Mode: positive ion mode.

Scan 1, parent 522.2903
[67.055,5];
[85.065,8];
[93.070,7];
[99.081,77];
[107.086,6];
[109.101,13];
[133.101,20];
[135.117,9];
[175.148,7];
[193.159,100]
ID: Level 3: related to the [M+NH4]+ ion of a known compound, CC1CCC2(O1)C(C)(C)CC(OC1OC(COC3OCC(O)(CO)C3O)C(O)C(O)C1O)CC2(C)O, with -H2O (-18.0106 Da). (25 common, 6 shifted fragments) That gives C24H44NO11+. Treat the relationship as a lead only. Energy setting: 27.5.
Fragment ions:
  193.159 C13H21O+
  175.148 C13H19+
  135.117 C10H15+
  133.101 C10H13+
  109.101 C8H13+
  107.086 C8H11+
  99.081 C6H11O+
  93.070 C7H9+
  85.065 C5H9O+
  67.055 C5H7+

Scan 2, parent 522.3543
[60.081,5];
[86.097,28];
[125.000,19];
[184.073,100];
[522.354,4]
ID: lysophosphatidylcholine; LPC 18:1; C26H52NO7P; [M+H]+. Energy setting: 27.5.
Fragment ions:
  522.354 C26H53NO7P+ (precursor)
  184.073 C5H15NO4P+
  125.000 C2H6O4P+
  86.097 C5H12N+
  60.081 C3H10N+

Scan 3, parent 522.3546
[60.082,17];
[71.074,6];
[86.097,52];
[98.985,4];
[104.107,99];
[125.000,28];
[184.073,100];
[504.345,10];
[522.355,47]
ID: Lipid: LPC 18:1 (C26H52NO7P, [M+H]+). Double-bond position and branching are not determined. Energy setting: 27.5.
Fragment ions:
  522.355 C26H53NO7P+ (precursor)
  504.345 C26H51NO6P+ (loss of H2O)
  184.073 C5H15NO4P+
  125.000 C2H6O4P+
  104.107 C5H14NO+
  86.097 C5H12N+
  60.082 C3H10N+

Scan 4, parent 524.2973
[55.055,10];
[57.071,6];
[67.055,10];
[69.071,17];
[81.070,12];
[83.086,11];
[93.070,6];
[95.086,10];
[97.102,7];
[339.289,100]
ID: Composition C24H47NO9P+; not identified further. Class: Glycerophospholipids. Energy setting: 27.5.
Fragment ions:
  339.289 C21H39O3+ (loss of C3H8NO6P)
  97.102 C7H13+
  95.086 C7H11+
  93.070 C7H9+
  83.086 C6H11+
  81.070 C6H9+
  69.071 C5H9+
  67.055 C5H7+
  57.071 C4H9+
  55.055 C4H7+

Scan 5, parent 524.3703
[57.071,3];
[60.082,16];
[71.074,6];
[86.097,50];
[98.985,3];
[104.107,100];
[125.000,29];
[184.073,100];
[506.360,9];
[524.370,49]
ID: LPC 18:0, C26H54NO7P, [M+H]+; lysophosphatidylcholine by its class-specific fragments. The spectrum gives chain length, not branching or attachment site. Energy setting: 27.5.
Fragment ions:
  524.370 C26H55NO7P+ (precursor)
  506.360 C26H53NO6P+ (loss of H2O)
  184.073 C5H15NO4P+
  125.000 C2H6O4P+
  104.107 C5H14NO+
  86.097 C5H12N+
  60.082 C3H10N+

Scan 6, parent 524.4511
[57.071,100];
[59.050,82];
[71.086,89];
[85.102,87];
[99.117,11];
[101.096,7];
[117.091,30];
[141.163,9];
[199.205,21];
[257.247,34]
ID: C28H62NO7+; most likely C28H58O7 as [M+NH4]+. No structure assigned. Energy setting: 27.5.
Candidates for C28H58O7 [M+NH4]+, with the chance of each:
  CCCCCCCCCCCCOCC(C)OCC(C)OCC(C)OCC(C)OCCOCCO (0.12)
  CCCCCCCCCCOCC(C)OCC(C)OCC(C)OCC(C)OCC(C)OCC(C)O (in silico) (0.09)
  something else (0.79)
Fragment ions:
  257.247 C16H33O2+
  199.205 C13H27O+
  141.163 C10H21+
  117.091 C6H13O2+
  101.096 C6H13O+
  99.117 C7H15+
  85.102 C6H13+
  71.086 C5H11+
  59.050 C3H7O+
  57.071 C4H9+

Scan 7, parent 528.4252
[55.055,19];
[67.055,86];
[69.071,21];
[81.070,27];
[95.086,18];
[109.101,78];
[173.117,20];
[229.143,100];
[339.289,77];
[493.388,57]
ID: C30H58NO6+; most likely C30H54O6 as [M+NH4]+. No structure assigned. Energy setting: 27.5.
Fragment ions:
  493.388 C30H53O5+ (loss of H2O + NH3)
  339.289 C21H39O3+ (loss of C9H19NO3)
  229.143 C12H21O4+
  173.117 C9H17O3+
  109.101 C8H13+
  95.086 C7H11+
  81.070 C6H9+
  69.071 C5H9+
  67.055 C5H7+
  55.055 C4H7+

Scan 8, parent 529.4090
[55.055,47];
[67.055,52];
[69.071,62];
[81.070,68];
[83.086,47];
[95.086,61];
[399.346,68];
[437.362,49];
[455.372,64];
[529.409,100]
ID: Best ion formula, uncertain: C30H57O7+. Energy setting: 27.5.
Fragment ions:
  529.409 C30H57O7+ (precursor)
  455.372 C27H51O5+ (loss of C3H6O2)
  437.362 C27H49O4+ (loss of C3H8O3)
  399.346 C24H47O4+ (loss of C6H10O3)
  95.086 C7H11+
  83.086 C6H11+
  81.070 C6H9+
  69.071 C5H9+
  67.055 C5H7+
  55.055 C4H7+

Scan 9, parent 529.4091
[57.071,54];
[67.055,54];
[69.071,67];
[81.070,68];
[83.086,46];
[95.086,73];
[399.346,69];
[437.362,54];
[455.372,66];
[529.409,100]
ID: Best ion formula, uncertain: C30H57O7+. Energy setting: 27.5.
Fragment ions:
  529.409 C30H57O7+ (precursor)
  455.372 C27H51O5+ (loss of C3H6O2)
  437.362 C27H49O4+ (loss of C3H8O3)
  399.346 C24H47O4+ (loss of C6H10O3)
  95.086 C7H11+
  83.086 C6H11+
  81.070 C6H9+
  69.071 C5H9+
  67.055 C5H7+
  57.071 C4H9+

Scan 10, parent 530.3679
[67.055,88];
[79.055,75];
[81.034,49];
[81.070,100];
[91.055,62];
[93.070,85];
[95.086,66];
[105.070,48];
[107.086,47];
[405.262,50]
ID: C28H52NO8+; most likely C28H48O8 as [M+NH4]+. No structure assigned. Energy setting: 27.5.
Fragment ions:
  107.086 C8H11+
  105.070 C8H9+
  95.086 C7H11+
  93.070 C7H9+
  91.055 C7H7+
  81.070 C6H9+
  81.034 C5H5O+
  79.055 C6H7+
  67.055 C5H7+

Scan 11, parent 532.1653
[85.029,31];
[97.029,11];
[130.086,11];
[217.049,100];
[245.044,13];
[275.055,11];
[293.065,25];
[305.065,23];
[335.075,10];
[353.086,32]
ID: Composition C22H30NO14+; not identified further. Energy setting: 27.5.
Fragment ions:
  353.086 C16H17O9+ (loss of C6H13NO5)
  335.075 C16H15O8+ (loss of C6H15NO6)
  305.065 C15H13O7+
  293.065 C14H13O7+
  275.055 C14H11O6+
  245.044 C13H9O5+
  217.049 C12H9O4+
  97.029 C5H5O2+
  85.029 C4H5O2+

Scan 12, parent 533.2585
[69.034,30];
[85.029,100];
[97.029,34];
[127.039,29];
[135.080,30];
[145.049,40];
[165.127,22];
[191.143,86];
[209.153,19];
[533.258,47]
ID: Composition C25H41O12+; not identified further. Energy setting: 27.5.
Fragment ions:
  533.258 C25H41O12+ (precursor)
  209.153 C13H21O2+
  191.143 C13H19O+
  165.127 C11H17O+
  145.049 C6H9O4+
  135.080 C9H11O+
  127.039 C6H7O3+
  97.029 C5H5O2+
  85.029 C4H5O2+
  69.034 C4H5O+

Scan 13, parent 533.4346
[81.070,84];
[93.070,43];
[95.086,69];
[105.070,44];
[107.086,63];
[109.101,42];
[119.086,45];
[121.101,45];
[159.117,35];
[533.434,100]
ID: Ion C37H57O2+; neutral C37H56O2, RDBE 10; structure open. Energy setting: 27.5.
Fragment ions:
  533.434 C37H57O2+ (precursor)
  159.117 C12H15+
  121.101 C9H13+
  119.086 C9H11+
  109.101 C8H13+
  107.086 C8H11+
  105.070 C8H9+
  95.086 C7H11+
  93.070 C7H9+
  81.070 C6H9+

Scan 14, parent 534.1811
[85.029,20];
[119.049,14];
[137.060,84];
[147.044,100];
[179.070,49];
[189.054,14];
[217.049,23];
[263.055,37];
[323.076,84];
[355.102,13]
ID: C22H32NO14+; most likely C22H28O14 as [M+NH4]+. No structure assigned. Energy setting: 27.5.
Fragment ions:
  355.102 C16H19O9+ (loss of C6H13NO5)
  323.076 C15H15O8+
  263.055 C13H11O6+
  217.049 C12H9O4+
  189.054 C11H9O3+
  179.070 C10H11O3+
  147.044 C9H7O2+
  137.060 C8H9O2+
  119.049 C8H7O+
  85.029 C4H5O2+

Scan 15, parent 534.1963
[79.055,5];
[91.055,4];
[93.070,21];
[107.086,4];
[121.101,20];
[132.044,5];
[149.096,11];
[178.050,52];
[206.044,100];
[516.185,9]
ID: Composition C26H32NO11+; not identified further. Energy setting: 27.5.
Fragment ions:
  516.185 C26H30NO10+ (loss of H2O)
  206.044 C10H8NO4+
  178.050 C9H8NO3+
  149.096 C10H13O+
  132.044 C8H6NO+
  121.101 C9H13+
  93.070 C7H9+
  91.055 C7H7+
  79.055 C6H7+

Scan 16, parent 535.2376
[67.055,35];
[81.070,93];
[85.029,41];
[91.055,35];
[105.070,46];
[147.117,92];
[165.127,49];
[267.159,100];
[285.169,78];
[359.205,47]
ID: Composition C24H39O13+; not identified further. Energy setting: 27.5.
Fragment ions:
  359.205 C18H31O7+ (loss of C6H8O6)
  285.169 C15H25O5+
  267.159 C15H23O4+
  165.127 C11H17O+
  147.117 C11H15+
  105.070 C8H9+
  91.055 C7H7+
  85.029 C4H5O2+
  81.070 C6H9+
  67.055 C5H7+

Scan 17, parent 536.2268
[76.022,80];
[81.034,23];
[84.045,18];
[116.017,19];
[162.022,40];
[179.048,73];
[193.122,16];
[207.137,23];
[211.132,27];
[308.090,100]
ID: C22H38N3O10S+; most likely C22H37N3O10S as [M+H]+. No structure assigned. Energy setting: 27.5.
Fragment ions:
  308.090 C10H18N3O6S+
  211.132 C12H19O3+
  207.137 C13H19O2+
  193.122 C12H17O2+
  179.048 C5H11N2O3S+
  162.022 C5H8NO3S+
  116.017 C4H6NOS+
  84.045 C4H6NO+
  81.034 C5H5O+
  76.022 C2H6NS+

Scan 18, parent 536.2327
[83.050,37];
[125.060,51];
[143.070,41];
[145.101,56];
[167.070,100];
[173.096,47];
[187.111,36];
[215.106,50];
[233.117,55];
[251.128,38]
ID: Composition C23H38NO13+; not identified further. Energy setting: 27.5.
Fragment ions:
  251.128 C14H19O4+
  233.117 C14H17O3+
  215.106 C14H15O2+
  187.111 C13H15O+
  173.096 C12H13O+
  167.070 C9H11O3+
  145.101 C11H13+
  143.070 C7H11O3+
  125.060 C7H9O2+
  83.050 C5H7O+

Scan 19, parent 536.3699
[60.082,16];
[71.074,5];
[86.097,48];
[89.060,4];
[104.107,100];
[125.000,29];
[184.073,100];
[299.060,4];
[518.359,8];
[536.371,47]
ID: Lipid: LPC 19:1 (C27H54NO7P, [M+H]+). Energy setting: 27.5.
Fragment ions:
  536.371 C27H55NO7P+ (precursor)
  184.073 C5H15NO4P+
  125.000 C2H6O4P+
  104.107 C5H14NO+
  86.097 C5H12N+
  60.082 C3H10N+

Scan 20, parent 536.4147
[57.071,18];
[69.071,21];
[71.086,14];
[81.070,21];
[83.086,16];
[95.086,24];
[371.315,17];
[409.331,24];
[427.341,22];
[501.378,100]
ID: C28H58NO8+; most likely C28H54O8 as [M+NH4]+. No structure assigned. Energy setting: 27.5.
Fragment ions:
  501.378 C28H53O7+ (loss of H2O + NH3)
  427.341 C25H47O5+ (loss of C3H11NO3)
  409.331 C25H45O4+ (loss of C3H13NO4)
  371.315 C22H43O4+ (loss of C6H15NO4)
  95.086 C7H11+
  83.086 C6H11+
  81.070 C6H9+
  71.086 C5H11+
  69.071 C5H9+
  57.071 C4H9+

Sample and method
Study organism: Pithecellobium dulce
Instrument: Q Exactive
Data set: Reference metabolome of Pithecellobium dulce, several tissues, redundant spectra removed
